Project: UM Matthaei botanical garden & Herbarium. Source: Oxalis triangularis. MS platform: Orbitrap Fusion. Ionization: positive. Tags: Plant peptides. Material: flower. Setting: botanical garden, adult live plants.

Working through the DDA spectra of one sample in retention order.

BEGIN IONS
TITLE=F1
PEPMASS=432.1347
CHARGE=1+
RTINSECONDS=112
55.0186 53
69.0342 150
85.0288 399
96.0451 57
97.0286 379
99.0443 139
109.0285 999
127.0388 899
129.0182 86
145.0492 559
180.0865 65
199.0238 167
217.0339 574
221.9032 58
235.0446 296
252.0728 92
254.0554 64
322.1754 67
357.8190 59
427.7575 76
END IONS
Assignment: C14H26NO14+; most likely C14H22O14 as [M+NH4]+. No structure assigned. Estimated probability 0.99.
Peak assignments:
  252.0728 C8H14NO8+
  235.0446 C8H11O8+
  217.0339 C8H9O7+
  199.0238 C8H7O6+
  180.0865 C6H14NO5+
  145.0492 C6H9O4+
  129.0182 C5H5O4+
  127.0388 C6H7O3+
  109.0285 C6H5O2+
  99.0443 C5H7O2+
  97.0286 C5H5O2+
  85.0288 C4H5O2+
  69.0342 C4H5O+
  55.0186 C3H3O+

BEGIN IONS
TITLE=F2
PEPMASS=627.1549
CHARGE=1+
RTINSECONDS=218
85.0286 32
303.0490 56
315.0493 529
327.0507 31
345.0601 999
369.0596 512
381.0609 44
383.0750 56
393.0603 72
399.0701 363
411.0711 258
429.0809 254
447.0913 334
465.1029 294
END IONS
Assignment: C27H31O17+; most likely C27H30O17 as [M+H]+. No structure assigned. Class: Flavonoids. Estimated probability 0.92.
Peak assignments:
  465.1029 C21H21O12+
  447.0913 C21H19O11+
  429.0809 C21H17O10+
  399.0701 C20H15O9+
  383.0750 C20H15O8+
  369.0596 C19H13O8+
  345.0601 C17H13O8+
  315.0493 C16H11O7+
  303.0490 C15H11O7+

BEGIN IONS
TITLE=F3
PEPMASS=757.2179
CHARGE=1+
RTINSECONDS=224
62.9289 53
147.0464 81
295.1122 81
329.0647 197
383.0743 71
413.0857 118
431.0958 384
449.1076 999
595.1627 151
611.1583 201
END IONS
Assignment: Ion formula C33H41O20+; adduct and structure open. Class: Flavonoids. Estimated probability 0.99.
Peak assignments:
  611.1583 C27H31O16+
  449.1076 C21H21O11+
  431.0958 C21H19O10+
  413.0857 C21H17O9+
  329.0647 C17H13O7+
  295.1122 C22H15O+

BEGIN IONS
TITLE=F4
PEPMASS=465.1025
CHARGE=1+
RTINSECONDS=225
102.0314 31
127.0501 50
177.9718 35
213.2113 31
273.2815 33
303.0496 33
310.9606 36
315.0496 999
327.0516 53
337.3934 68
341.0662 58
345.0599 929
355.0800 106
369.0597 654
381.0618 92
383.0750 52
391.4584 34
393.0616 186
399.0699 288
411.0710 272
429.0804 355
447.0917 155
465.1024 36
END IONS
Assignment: Ion formula C21H21O12+; adduct and structure open. Estimated probability 1.00.
Peak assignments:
  465.1024 C21H21O12+ precursor
  447.0917 C21H19O11+ (H2O lost)
  429.0804 C21H17O10+ (2 H2O lost)
  411.0710 C21H15O9+ (3 H2O lost)
  399.0699 C20H15O9+ (CH6O3 lost)
  393.0616 C21H13O8+ (H8O4 lost)
  383.0750 C20H15O8+ (CH6O4 lost)
  381.0618 C20H13O8+ (CH8O4 lost)
  369.0597 C19H13O8+ (C2H8O4 lost)
  355.0800 C19H15O7+
  345.0599 C17H13O8+
  341.0662 C18H13O7+
  327.0516 C17H11O7+
  315.0496 C16H11O7+

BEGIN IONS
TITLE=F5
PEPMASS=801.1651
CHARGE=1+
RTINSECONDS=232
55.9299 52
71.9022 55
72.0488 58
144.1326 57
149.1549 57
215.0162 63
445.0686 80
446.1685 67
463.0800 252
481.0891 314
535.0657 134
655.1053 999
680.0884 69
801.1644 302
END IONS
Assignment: No confident match or formula.

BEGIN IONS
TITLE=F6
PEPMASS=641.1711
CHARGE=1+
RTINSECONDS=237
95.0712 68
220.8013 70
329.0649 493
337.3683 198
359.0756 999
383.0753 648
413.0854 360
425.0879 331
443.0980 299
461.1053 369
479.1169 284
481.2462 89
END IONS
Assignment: C28H33O17+; most likely C28H32O17 as [M+H]+. No structure assigned. Class: Flavonoids. Estimated probability 0.92.
Peak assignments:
  479.1169 C22H23O12+
  443.0980 C22H19O10+
  413.0854 C21H17O9+
  383.0753 C20H15O8+
  359.0756 C18H15O8+
  329.0649 C17H13O7+

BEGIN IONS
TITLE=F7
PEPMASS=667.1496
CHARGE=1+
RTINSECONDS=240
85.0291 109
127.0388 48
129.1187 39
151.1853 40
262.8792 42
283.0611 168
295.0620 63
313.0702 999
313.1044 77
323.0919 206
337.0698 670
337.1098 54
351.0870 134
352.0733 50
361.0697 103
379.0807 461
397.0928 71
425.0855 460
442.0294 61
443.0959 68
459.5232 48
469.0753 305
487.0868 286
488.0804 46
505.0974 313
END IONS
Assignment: C29H31O18+; most likely C29H30O18 as [M+H]+. No structure assigned. Class: Flavonoids. Estimated probability 0.98.
Peak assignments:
  505.0974 C23H21O13+
  487.0868 C23H19O12+
  469.0753 C23H17O11+
  443.0959 C22H19O10+
  425.0855 C22H17O9+
  397.0928 C21H17O8+
  379.0807 C21H15O7+
  361.0697 C21H13O6+
  351.0870 C20H15O6+
  337.0698 C19H13O6+
  323.0919 C19H15O5+
  313.0702 C17H13O6+
  283.0611 C16H11O5+
  127.0388 C6H7O3+
  85.0291 C4H5O2+

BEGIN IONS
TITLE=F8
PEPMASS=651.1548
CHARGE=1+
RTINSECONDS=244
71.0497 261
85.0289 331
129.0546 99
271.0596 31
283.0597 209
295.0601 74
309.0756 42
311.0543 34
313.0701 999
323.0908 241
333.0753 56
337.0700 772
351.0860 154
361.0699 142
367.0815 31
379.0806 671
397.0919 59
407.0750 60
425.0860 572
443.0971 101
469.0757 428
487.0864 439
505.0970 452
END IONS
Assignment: Ion formula C29H31O17+; adduct and structure open. Class: Flavonoids. Estimated probability 0.99.
Peak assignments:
  505.0970 C23H21O13+
  487.0864 C23H19O12+
  469.0757 C23H17O11+
  443.0971 C22H19O10+
  425.0860 C22H17O9+
  407.0750 C22H15O8+
  397.0919 C21H17O8+
  379.0806 C21H15O7+
  361.0699 C21H13O6+
  351.0860 C20H15O6+
  337.0700 C19H13O6+
  333.0753 C20H13O5+
  323.0908 C19H15O5+
  313.0701 C17H13O6+
  309.0756 C18H13O5+
  295.0601 C17H11O5+
  283.0597 C16H11O5+
  129.0546 C6H9O3+
  85.0289 C4H5O2+
  71.0497 C4H7O+

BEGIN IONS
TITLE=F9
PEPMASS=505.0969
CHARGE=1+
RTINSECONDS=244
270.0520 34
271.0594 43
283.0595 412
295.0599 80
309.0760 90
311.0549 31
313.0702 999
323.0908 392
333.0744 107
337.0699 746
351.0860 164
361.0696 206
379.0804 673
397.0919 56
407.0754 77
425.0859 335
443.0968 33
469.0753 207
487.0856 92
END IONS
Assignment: Ion formula C23H21O13+; adduct and structure open. Estimated probability 1.00. May be an in-source fragment of F8.
Peak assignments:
  487.0856 C23H19O12+ (H2O lost)
  469.0753 C23H17O11+ (2 H2O lost)
  425.0859 C22H17O9+ (CH4O4 lost)
  407.0754 C22H15O8+ (CH6O5 lost)
  397.0919 C21H17O8+
  379.0804 C21H15O7+
  361.0696 C21H13O6+
  351.0860 C20H15O6+
  337.0699 C19H13O6+
  333.0744 C20H13O5+
  323.0908 C19H15O5+
  313.0702 C17H13O6+
  309.0760 C18H13O5+
  295.0599 C17H11O5+
  283.0595 C16H11O5+
  271.0594 C15H11O5+

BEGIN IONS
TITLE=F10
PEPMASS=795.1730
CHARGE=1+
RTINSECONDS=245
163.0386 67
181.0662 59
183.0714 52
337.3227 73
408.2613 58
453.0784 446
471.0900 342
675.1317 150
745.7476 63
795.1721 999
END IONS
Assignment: C36H36NaO19+; most likely C36H36O19 as [M+Na]+. No structure assigned. Class: Flavonoids. Estimated probability 0.92.
Peak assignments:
  795.1721 C36H36NaO19+ precursor
  471.0900 C21H20NaO11+
  453.0784 C21H18NaO10+
  163.0386 C9H7O3+
Ranked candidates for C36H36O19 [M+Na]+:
  O=C(C=Cc1ccc(O)c(O)c1)OCC1OC(OC2C(c3c(O)cc4oc(-c5ccc(O)c(O)c5)cc(=O)c4c3O)OC(CO)C(O)C2O)C(O)C(O)C1O (in silico) 18%
  O=C(C=Cc1ccc(O)c(O)c1)OCC1OC(Oc2cc3oc(-c4ccc(O)c(O)c4)cc(=O)c3c(O)c2C2OC(CO)C(O)C(O)C2O)C(O)C(O)C1O (in silico) 3%
  something else 79%

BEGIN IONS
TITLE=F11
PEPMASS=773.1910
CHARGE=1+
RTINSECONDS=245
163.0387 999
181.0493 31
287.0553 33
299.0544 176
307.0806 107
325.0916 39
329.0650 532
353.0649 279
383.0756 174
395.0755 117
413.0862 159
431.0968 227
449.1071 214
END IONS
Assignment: C36H37O19+; most likely C36H36O19 as [M+H]+. No structure assigned. Estimated probability 1.00.
Peak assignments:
  449.1071 C21H21O11+
  431.0968 C21H19O10+
  413.0862 C21H17O9+
  395.0755 C21H15O8+
  383.0756 C20H15O8+
  353.0649 C19H13O7+
  329.0650 C17H13O7+
  307.0806 C15H15O7+
  299.0544 C16H11O6+
  163.0387 C9H7O3+
Ranked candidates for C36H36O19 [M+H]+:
  O=C(C=Cc1ccc(O)c(O)c1)OCC1OC(OC2C(c3c(O)cc4oc(-c5ccc(O)c(O)c5)cc(=O)c4c3O)OC(CO)C(O)C2O)C(O)C(O)C1O (in silico) 14%
  O=C(C=Cc1ccc(O)c(O)c1)OCC1OC(Oc2cc3oc(-c4ccc(O)c(O)c4)cc(=O)c3c(O)c2C2OC(CO)C(O)C(O)C2O)C(O)C(O)C1O (in silico) 6%
  something else 80%

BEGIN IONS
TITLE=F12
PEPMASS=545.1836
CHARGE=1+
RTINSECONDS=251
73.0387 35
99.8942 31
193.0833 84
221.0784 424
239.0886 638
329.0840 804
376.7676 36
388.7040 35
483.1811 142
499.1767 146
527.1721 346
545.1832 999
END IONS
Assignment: C22H34NaO14+; most likely C22H34O14 as [M+Na]+. No structure assigned. Estimated probability 0.93.
Peak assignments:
  545.1832 C22H34NaO14+ precursor
  527.1721 C22H32NaO13+ (H2O lost)
  499.1767 C21H32NaO12+ (CH2O2 lost)
  329.0840 C12H18NaO9+
  239.0886 C10H16NaO5+
  221.0784 C10H14NaO4+
  193.0833 C9H14NaO3+

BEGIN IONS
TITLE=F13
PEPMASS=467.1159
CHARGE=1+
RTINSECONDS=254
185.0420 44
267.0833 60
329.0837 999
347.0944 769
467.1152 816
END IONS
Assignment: C19H24NaO12+; most likely C19H24O12 as [M+Na]+. No structure assigned. Estimated probability 0.97.
Peak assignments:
  467.1152 C19H24NaO12+ precursor
  347.0944 C12H20NaO10+
  329.0837 C12H18NaO9+
  267.0833 C11H16NaO6+
  185.0420 C6H10NaO5+

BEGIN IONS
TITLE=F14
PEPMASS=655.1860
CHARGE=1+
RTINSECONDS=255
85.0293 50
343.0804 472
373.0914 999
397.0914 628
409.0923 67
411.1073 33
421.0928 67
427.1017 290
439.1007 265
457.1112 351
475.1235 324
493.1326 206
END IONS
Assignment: Ion formula C29H35O17+; adduct and structure open. Estimated probability 0.99.
Peak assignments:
  493.1326 C23H25O12+
  475.1235 C23H23O11+
  457.1112 C23H21O10+
  427.1017 C22H19O9+
  397.0914 C21H17O8+
  373.0914 C19H17O8+
  343.0804 C18H15O7+
  85.0293 C4H5O2+

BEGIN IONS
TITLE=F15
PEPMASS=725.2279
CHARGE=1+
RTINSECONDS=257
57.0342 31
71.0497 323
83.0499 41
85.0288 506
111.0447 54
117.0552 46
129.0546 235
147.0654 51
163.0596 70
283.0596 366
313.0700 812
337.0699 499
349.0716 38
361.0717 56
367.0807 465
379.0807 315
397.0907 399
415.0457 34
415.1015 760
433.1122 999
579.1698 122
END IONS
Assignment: C33H41O18+; most likely C33H40O18 as [M+H]+. No structure assigned. Class: Flavonoids. Estimated probability 0.95.
Peak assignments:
  579.1698 C27H31O14+
  433.1122 C21H21O10+
  415.1015 C21H19O9+
  397.0907 C21H17O8+
  379.0807 C21H15O7+
  367.0807 C20H15O7+
  361.0717 C21H13O6+
  337.0699 C19H13O6+
  313.0700 C17H13O6+
  283.0596 C16H11O5+
  163.0596 C6H11O5+
  147.0654 C6H11O4+
  129.0546 C6H9O3+
  117.0552 C5H9O3+
  111.0447 C6H7O2+
  85.0288 C4H5O2+
  83.0499 C5H7O+
  71.0497 C4H7O+

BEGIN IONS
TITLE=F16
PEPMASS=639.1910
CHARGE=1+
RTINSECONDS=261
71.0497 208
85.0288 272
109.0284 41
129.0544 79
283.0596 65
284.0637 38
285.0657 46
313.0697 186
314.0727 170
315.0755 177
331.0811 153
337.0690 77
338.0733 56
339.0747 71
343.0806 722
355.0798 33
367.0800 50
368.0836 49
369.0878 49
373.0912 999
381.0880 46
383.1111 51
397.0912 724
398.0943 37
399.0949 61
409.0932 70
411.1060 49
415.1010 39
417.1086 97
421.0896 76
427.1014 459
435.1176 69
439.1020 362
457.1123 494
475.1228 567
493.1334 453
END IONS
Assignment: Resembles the [M+H]+ spectrum of embinin (COc1ccc(-c2cc(=O)c3c(O)c(C4OC(CO)C(O)C(O)C4OC4OC(C)C(O)C(O)C4O)c(OC)cc3o2)cc1, m/z 607.2021); the precursor differs by +O2. So [M+H]+ of C29H34O16. Likely change: two more oxygens. The scaffold is a hypothesis.
Peak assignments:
  475.1228 C23H23O11+
  457.1123 C23H21O10+
  427.1014 C22H19O9+
  411.1060 C22H19O8+
  397.0912 C21H17O8+
  383.1111 C21H19O7+
  373.0912 C19H17O8+
  355.0798 C19H15O7+
  343.0806 C18H15O7+
  331.0811 C17H15O7+
  129.0544 C6H9O3+
  85.0288 C4H5O2+
  71.0497 C4H7O+

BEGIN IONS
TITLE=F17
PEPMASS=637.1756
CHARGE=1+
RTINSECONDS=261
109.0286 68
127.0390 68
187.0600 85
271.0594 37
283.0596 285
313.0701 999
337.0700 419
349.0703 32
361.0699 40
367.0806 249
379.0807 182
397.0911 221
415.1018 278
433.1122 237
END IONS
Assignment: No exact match. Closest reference: Vitexin 2''-O-beta-D-glucoside, O=c1cc(-c2ccc(O)cc2)oc2c(C3OC(CO)C(O)C(O)C3OC3OC(CO)C(O)C(O)C3O)c(O)cc(O)c12 ([M+H]+ 595.1657), shifted by +42.0106 (+C2H2O). Ion C29H33O16+, neutral C29H32O16. Treat the relationship as a lead only.
Peak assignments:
  433.1122 C21H21O10+
  415.1018 C21H19O9+
  397.0911 C21H17O8+
  379.0807 C21H15O7+
  367.0806 C20H15O7+
  349.0703 C20H13O6+
  337.0700 C19H13O6+
  313.0701 C17H13O6+
  283.0596 C16H11O5+
  271.0594 C15H11O5+
  127.0390 C6H7O3+
  109.0286 C6H5O2+

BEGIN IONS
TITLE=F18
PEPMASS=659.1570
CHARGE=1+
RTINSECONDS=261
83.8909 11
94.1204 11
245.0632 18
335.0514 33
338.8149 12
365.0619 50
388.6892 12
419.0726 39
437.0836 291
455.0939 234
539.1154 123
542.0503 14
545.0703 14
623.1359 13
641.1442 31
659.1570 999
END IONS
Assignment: Ion formula C29H32NaO16+; adduct and structure open. Class: Flavonoids. Estimated probability 0.98.
Peak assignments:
  659.1570 C29H32NaO16+ precursor
  539.1154 C25H24NaO12+
  455.0939 C21H20NaO10+
  437.0836 C21H18NaO9+
  419.0726 C21H16NaO8+
  365.0619 C18H14NaO7+
  335.0514 C17H12NaO6+
  245.0632 C8H14NaO7+
